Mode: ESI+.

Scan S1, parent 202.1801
44.049 [11] = C2H6N+
57.070 [6] = C4H9+
62.060 [43] = C2H8NO+
81.070 [3] = C6H9+
84.081 [4] = C5H10N+ tetrahydropyridinium (piperidine type)
85.065 [13] = C5H9O+
102.091 [100] = C5H12NO+
123.117 [4] = C9H15+ (C2H9NO2 lost)
202.180 [5] = C11H24NO2+ (precursor)
ID: 4-Hydroxy-1-(2-hydroxyethyl)-2,2,6,6-tetramethylpiperidine, C11H23NO2, [M+H]+, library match (level 2). SMILES CC1(C)CC(O)CC(C)(C)N1CCO Isomers are not excluded. Observed at 1.8 min. CE 35.

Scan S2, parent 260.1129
46.065 [3]
55.018 [3]
68.049 [3]
69.033 [5] = C4H5O+
70.065 [45] = C4H8N+
81.033 [10] = C5H5O+
84.081 [7] = C5H10N+
85.028 [6] = C4H5O2+
93.030 [2]
97.028 [16] = C5H5O2+
99.044 [5] = C5H7O2+
100.075 [31] = C5H10NO+
110.060 [3]
111.044 [5] = C6H7O2+
112.075 [10] = C6H10NO+
114.055 [5] = C5H8NO2+
116.070 [41] = C5H10NO2+
127.039 [7] = C6H7O3+
128.070 [100] = C6H10NO2+
142.086 [6] = C7H12NO2+
154.086 [7] = C8H12NO2+
166.086 [3]
180.102 [3]
196.096 [9] = C10H14NO3+ (CH2O2 + H2O lost)
214.107 [23] = C10H16NO4+ (CH2O2 lost)
232.118 [7] = C10H18NO5+ (CO lost)
242.102 [18] = C11H16NO5+ (H2O lost)
260.113 [3] = C11H18NO6+ (precursor)
ID: Composition C11H18NO6+; not identified further. Class: Carboxylic acids and derivatives. Observed at 1.5 min. CE 35.

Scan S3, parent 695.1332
136.061 [7] = C5H6N5+
348.070 [100]
349.073 [4]
370.051 [2]
371.055 [3]
ID: Composition C20H29N10O14P2+; not identified further. Observed at 1.7 min. CE 20.

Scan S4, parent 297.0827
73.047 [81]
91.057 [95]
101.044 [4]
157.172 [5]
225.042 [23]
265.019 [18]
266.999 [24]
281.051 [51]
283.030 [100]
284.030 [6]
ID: Unknown. Observed at 6.7 min. CE 35.

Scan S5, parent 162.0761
56.049 [8] = C3H6N+
84.044 [100] = C4H6NO+ (C2H6O3 lost)
84.959 [35]
99.969 [3]
102.055 [2] = C4H8NO2+ (C2H4O2 lost)
102.970 [3]
116.070 [71] = C5H10NO2+ (CH2O2 lost)
116.972 [3]
117.979 [9]
130.050 [30] = C5H8NO3+ (CH4O lost)
145.049 [6] = C6H9O4+ (NH3 lost)
162.076 [6] = C6H12NO4+ (precursor)
ID: [M+H]+, C6H11NO4, COC(=O)CCC(N)C(=O)O, Glutamic acid gamma methyl ester [level 2] No standard was run, so an isomer is possible. Observed at 1.6 min. CE 20.

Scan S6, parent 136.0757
72.937 [2]
91.054 [100] = C7H7+ (CH3NO lost)
107.049 [6] = C7H7O+ (CH3N lost)
119.049 [8] = C8H7O+ (NH3 lost)
ID: Composition C8H10NO+; not identified further. Class: Phenols. Possibly formed in the source. Observed at 2.0 min. CE 35.

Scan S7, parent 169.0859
43.018 [24] = C2H3O+
57.070 [2]
69.070 [3]
79.054 [7] = C6H7+ (C3H6O3 lost)
81.070 [35] = C6H9+ (C3H4O3 lost)
82.014 [4]
95.049 [3]
95.085 [6] = C7H11+ (C2H2O3 lost)
100.024 [4]
107.085 [3]
109.064 [100] = C7H9O+ (C2H4O2 lost)
109.101 [4]
110.008 [18]
111.044 [14] = C6H7O2+ (C3H6O lost)
117.966 [4]
123.080 [31] = C8H11O+ (CH2O2 lost)
123.117 [3]
127.075 [3]
128.019 [31]
140.982 [3]
141.091 [3]
149.908 [2]
151.024 [4]
151.041 [4]
151.075 [2]
169.086 [6] = C9H13O3+ (precursor)
ID: Ion C9H13O3+, likely [M+H]+ of C9H12O3; structure open. Observed at 3.8 min. CE 20.
Possible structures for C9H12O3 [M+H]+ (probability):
3-methyl-2-(3-oxobutyl)-2H-furan-5-one, CC(=O)CCC1OC(=O)C=C1C: 0.27
3,5-dimethyl-5-(2-oxopropyl)furan-2-one, CC(=O)CC1(C)C=C(C)C(=O)O1: 0.14
CC(=O)CCC1=C(C)COC1=O (in silico): 0.05
not listed: 0.54

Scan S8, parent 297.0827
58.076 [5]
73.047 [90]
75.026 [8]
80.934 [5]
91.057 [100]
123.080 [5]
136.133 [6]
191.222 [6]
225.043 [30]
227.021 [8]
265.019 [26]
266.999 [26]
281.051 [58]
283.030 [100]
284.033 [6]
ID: Unknown. Observed at 7.5 min. CE 35.

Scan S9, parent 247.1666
124.087 [100] = C6H10N3+
ID: Composition C12H19N6+; not identified further. Observed at 9.0 min. CE 20.

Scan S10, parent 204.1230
60.081 [9] = C3H10N+
85.028 [100] = C4H5O2+
ID: Composition C9H18NO4+; not identified further. Class: Carboxylic acids and derivatives. Observed at 1.7 min. CE 35.

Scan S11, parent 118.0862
40.987 [4]
58.065 [100] = C3H8N+ (C2H4O2 lost)
59.073 [58]
118.086 [10] = C5H12NO2+ (precursor)
ID: Composition C5H12NO2+; not identified further. Observed at 3.0 min. CE 45.

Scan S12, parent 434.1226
76.021 [2]
127.039 [9] = C6H7O3+
162.022 [11] = C5H8NO3S+
179.048 [100]
180.052 [3]
233.059 [11]
305.080 [6] = C11H17N2O6S+
308.091 [36] = C10H18N3O6S+
309.094 [3]
359.090 [3]
434.122 [2] = C16H24N3O9S+ (precursor)
ID: Ion C16H24N3O9S+, likely [M+H]+ of C16H23N3O9S; structure open. Class: Carboxylic acids and derivatives. Observed at 8.8 min. CE 20.

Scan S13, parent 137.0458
41.038 [5] = C3H5+ (C2N4O lost)
43.018 [3]
55.029 [47] = C2H3N2+ (C3H2N2O lost)
55.054 [5]
55.934 [3]
56.942 [61]
67.029 [11] = C3H3N2+ (C2H2N2O lost)
67.054 [11]
72.937 [55]
74.953 [5]
79.054 [7]
81.070 [18]
82.040 [35] = C3H4N3+ (C2HNO lost)
83.024 [3]
90.947 [20]
91.054 [3]
92.024 [10] = C4H2N3+ (CH3NO lost)
92.057 [8]
93.070 [2]
94.040 [57] = C4H4N3+ (HNCO lost)
95.085 [8]
110.035 [100] = C4H4N3O+ (HCN lost)
112.050 [6]
118.942 [3]
119.035 [70] = C5H3N4+ (H2O lost)
128.045 [2]
137.046 [67] = C5H5N4O+ (precursor)
ID: Ion C5H5N4O+, likely [M+H]+ of C5H4N4O; structure open. Observed at 1.7 min. CE 45.
Possible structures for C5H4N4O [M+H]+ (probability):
Hypoxanthine, Oc1ncnc2nc[nH]c12: 0.11
Allopurinol, Oc1ncnc2n[nH]cc12: 0.09
8H-purin-2-ol, Oc1ncc2c(n1)=NCN=2: 0.04
not listed: 0.76

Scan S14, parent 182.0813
113.963 [5]
119.049 [15] = C8H7O+ (CH5NO2 lost)
123.044 [30] = C7H7O2+ (C2H5NO lost)
136.076 [100] = C8H10NO+ (CH2O2 lost)
139.982 [3]
147.044 [13] = C9H7O2+ (H2O + NH3 lost)
165.054 [36] = C9H9O3+ (NH3 lost)
182.081 [3] = C9H12NO3+ (precursor)
ID: [M+H]+ of Tyrosine (C9H11NO3); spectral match. NC(Cc1ccc(O)cc1)C(=O)O Regioisomers cannot be ruled out by MS2. Observed at 2.1 min. CE 20.

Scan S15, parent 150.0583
56.049 [100] = C3H6N+ (C2H6O2S lost)
61.010 [22] = C2H5S+ (C3H7NO2 lost)
74.023 [3] = C2H4NO2+ (C3H8S lost)
74.060 [6] = C3H8NO+ (C2H4OS lost)
87.026 [6] = C4H7S+ (CH5NO2 lost)
102.055 [24] = C4H8NO2+ (CH4S lost)
104.053 [87] = C4H10NS+ (CH2O2 lost)
133.032 [40] = C5H9O2S+ (NH3 lost)
150.058 [7] = C5H12NO2S+ (precursor)
ID: Putatively Methionine (C5H11NO2S, [M+H]+): CSCCC(N)C(=O)O. Observed at 1.7 min. CE 20.

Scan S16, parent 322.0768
84.044 [100] = C4H6NO+
90.058 [4]
102.055 [15] = C4H8NO2+
130.050 [50] = C5H8NO3+
141.114 [4]
156.029 [13] = C6H6NO4+
174.039 [23] = C6H8NO5+
194.044 [28] = C9H8NO4+
212.055 [53] = C9H10NO5+
222.040 [21] = C10H8NO5+
236.994 [4]
240.050 [43] = C10H10NO6+ (CH6O4 lost)
258.061 [71] = C10H12NO7+ (CH2O2 + H2O lost)
276.071 [37] = C10H14NO8+ (CH2O2 lost)
277.074 [6]
278.875 [4]
286.055 [11] = C11H12NO8+ (2 H2O lost)
ID: Ion C11H16NO10+, likely [M+H]+ of C11H15NO10; structure open. Class: Carboxylic acids and derivatives. Observed at 2.2 min. CE 20.
Possible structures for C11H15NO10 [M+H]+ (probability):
O=C(O)CCC(NC(=O)CC(O)(CC(=O)O)C(=O)O)C(=O)O: 0.37
O=C(O)CCC(NC(=O)C(O)(CC(=O)O)CC(=O)O)C(=O)O: 0.11
NC(CCC(=O)O)C(=O)OC(CC(=O)O)(CC(=O)O)C(=O)O: 0.06
not listed: 0.46

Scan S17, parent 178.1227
55.934 [4]
56.935 [3]
58.065 [52] = C3H8N+
59.073 [7]
72.937 [3]
91.054 [100] = C7H7+ (C4H9NO lost)
113.963 [5]
119.049 [65] = C8H7O+ (C3H9N lost)
178.122 [5] = C11H16NO+ (precursor)
ID: Composition C11H16NO+; not identified further. Observed at 8.7 min. CE 35.
Possible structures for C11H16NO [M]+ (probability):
(3-formylphenyl)methyl-trimethylazanium, C[N+](C)(C)Cc1cccc(C=O)c1: 0.34
(2-formylphenyl)methyl-trimethylazanium, C[N+](C)(C)Cc1ccccc1C=O: 0.27
trimethyl(phenacyl)azanium, C[N+](C)(C)CC(=O)c1ccccc1: 0.16
(4-formylphenyl)methyl-trimethylazanium, C[N+](C)(C)Cc1ccc(C=O)cc1: 0.04
not listed: 0.19

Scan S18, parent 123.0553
53.038 [13] = C4H5+ (C2H2N2O lost)
78.034 [5] = C5H4N+ (CH3NO lost)
80.049 [100] = C5H6N+ (HNCO lost)
96.044 [27] = C5H6NO+ (HCN lost)
123.055 [12] = C6H7N2O+ (precursor)
ID: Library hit: Nicotinamide; C6H6N2O; [M+H]+; O=C(N)c1cccnc1. Observed at 1.7 min. CE 45.

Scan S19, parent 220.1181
43.018 [17] = C2H3O+
45.033 [3] = C2H5O+
46.065 [5]
57.070 [12] = C4H9+
59.049 [10] = C3H7O+
67.054 [8] = C5H7+
69.070 [6] = C5H9+
70.028 [11] = C3H4NO+
72.044 [21] = C3H6NO+
73.028 [4] = C3H5O2+
74.023 [2] = C2H4NO2+
85.065 [18] = C5H9O+
90.055 [100] = C3H8NO2+
95.049 [10] = C6H7O+
98.023 [17] = C4H4NO2+
103.075 [6] = C5H11O2+
113.059 [3] = C6H9O2+
116.034 [9] = C4H6NO3+
124.075 [22] = C7H10NO+ (C2H8O4 lost)
142.086 [5] = C7H12NO2+ (C2H6O3 lost)
184.097 [2] = C9H14NO3+ (2 H2O lost)
ID: Putatively pantothenic acid (C9H17NO5, [M+H]+): CC(C)(CO)C(O)C(=O)NCCC(=O)O. Observed at 9.0 min. CE 35.

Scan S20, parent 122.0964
41.038 [5] = C3H5+ (C5H7N lost)
42.034 [12] = C2H4N+ (C6H8 lost)
53.038 [13] = C4H5+ (C4H7N lost)
55.054 [1]
56.965 [16]
65.038 [3] = C5H5+ (C3H7N lost)
66.046 [2]
67.054 [1]
77.038 [2] = C6H5+ (C2H7N lost)
78.997 [2]
79.054 [53] = C6H7+ (C2H5N lost)
81.070 [14] = C6H9+ (C2H3N lost)
94.065 [2]
95.049 [4]
97.007 [3]
106.065 [9] = C7H8N+ (CH4 lost)
107.073 [15] = C7H9N+•
122.096 [100] = C8H12N+ (precursor)
ID: Ion C8H12N+, likely [M+H]+ of C8H11N; structure open. Observed at 9.0 min. CE 45.
Possible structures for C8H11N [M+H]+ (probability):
2,4,6-Trimethylpyridine, Cc1cc(C)nc(C)c1: 0.57
2,3,6-trimethylpyridine, Cc1ccc(C)c(C)n1: 0.05
not listed: 0.38

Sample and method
Organism: Homo sapiens
MS platform: Thermo Orbitrap Fusion Lumos Tribrid
Health: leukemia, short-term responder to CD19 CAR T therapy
Treatment: untreated control
Method: reversed-phase positive mode
Material: CAR-T cells
This injection: outcome: Short term responders
Title: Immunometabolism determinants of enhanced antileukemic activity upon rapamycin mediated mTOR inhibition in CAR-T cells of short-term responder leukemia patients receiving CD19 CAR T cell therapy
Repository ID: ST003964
